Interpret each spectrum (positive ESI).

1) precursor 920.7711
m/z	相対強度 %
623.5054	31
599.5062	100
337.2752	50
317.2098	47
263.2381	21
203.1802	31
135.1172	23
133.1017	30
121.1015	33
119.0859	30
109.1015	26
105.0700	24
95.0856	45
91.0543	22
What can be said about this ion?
triacylglycerol; TG 56:8; C59H98O6; [M+NH4]+. RT = 1605 s.
Peaks:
91.0543 C7H7+
95.0856 C7H11+
105.0700 C8H9+
109.1015 C8H13+
119.0859 C9H11+
121.1015 C9H13+
133.1017 C10H13+
135.1172 C10H15+
203.1802 C15H23+
263.2381 C18H31O+
337.2752 C21H37O3+
599.5062 C39H67O4+
623.5054 C41H67O4+

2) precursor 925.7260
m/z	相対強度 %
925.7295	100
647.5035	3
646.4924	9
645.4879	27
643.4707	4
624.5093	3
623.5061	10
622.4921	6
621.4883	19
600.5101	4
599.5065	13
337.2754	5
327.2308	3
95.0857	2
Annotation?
Ion C59H98NaO6+, likely [M+Na]+ of C59H98O6; structure open. Class: Glycerolipids. RT = 1603 s.
Peaks:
95.0857 C7H11+
327.2308 C20H32NaO2+
337.2754 C21H37O3+
599.5065 C39H67O4+
623.5061 C41H67O4+
925.7295 C59H98NaO6+ (precursor)

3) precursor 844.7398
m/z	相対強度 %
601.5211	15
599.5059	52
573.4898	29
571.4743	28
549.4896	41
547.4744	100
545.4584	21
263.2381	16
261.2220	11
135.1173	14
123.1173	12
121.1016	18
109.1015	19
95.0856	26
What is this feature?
[M+NH4]+ of TG 50:4, C53H94O6 (rule-based lipid annotation). RT = 1609 s.
Peaks:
95.0856 C7H11+
109.1015 C8H13+
121.1016 C9H13+
123.1173 C9H15+
135.1173 C10H15+
261.2220 C18H29O+
263.2381 C18H31O+
545.4584 C35H61O4+
547.4744 C35H63O4+
549.4896 C35H65O4+
571.4743 C37H63O4+
573.4898 C37H65O4+
599.5059 C39H67O4+
601.5211 C39H69O4+

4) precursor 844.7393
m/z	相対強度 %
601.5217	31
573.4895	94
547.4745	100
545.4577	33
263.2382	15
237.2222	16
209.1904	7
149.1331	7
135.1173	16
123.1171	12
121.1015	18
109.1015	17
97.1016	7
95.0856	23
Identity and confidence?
triacylglycerol; TG 50:4; C53H94O6; [M+NH4]+. RT = 1600 s.
Peaks:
95.0856 C7H11+
97.1016 C7H13+
109.1015 C8H13+
121.1015 C9H13+
123.1171 C9H15+
135.1173 C10H15+
149.1331 C11H17+
209.1904 C14H25O+
237.2222 C16H29O+
263.2382 C18H31O+
545.4577 C35H61O4+
547.4745 C35H63O4+
573.4895 C37H65O4+
601.5217 C39H69O4+

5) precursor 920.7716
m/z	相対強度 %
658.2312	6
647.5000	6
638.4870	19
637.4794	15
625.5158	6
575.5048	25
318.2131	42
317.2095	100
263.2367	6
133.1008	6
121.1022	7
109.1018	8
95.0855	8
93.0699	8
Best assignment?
triacylglycerol; TG 56:8; C59H98O6; [M+NH4]+. RT = 1614 s.
Peaks:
93.0699 C7H9+
95.0855 C7H11+
109.1018 C8H13+
121.1022 C9H13+
133.1008 C10H13+
263.2367 C18H31O+
575.5048 C37H67O4+

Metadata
Source: Homo sapiens
Mass spectrometer: LTQ Velos ETD
Study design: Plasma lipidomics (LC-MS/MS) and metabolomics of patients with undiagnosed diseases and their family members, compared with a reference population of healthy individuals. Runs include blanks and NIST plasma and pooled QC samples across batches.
Method: LC-MS/MS lipidomics, positive mode
Material: blood plasma
Project: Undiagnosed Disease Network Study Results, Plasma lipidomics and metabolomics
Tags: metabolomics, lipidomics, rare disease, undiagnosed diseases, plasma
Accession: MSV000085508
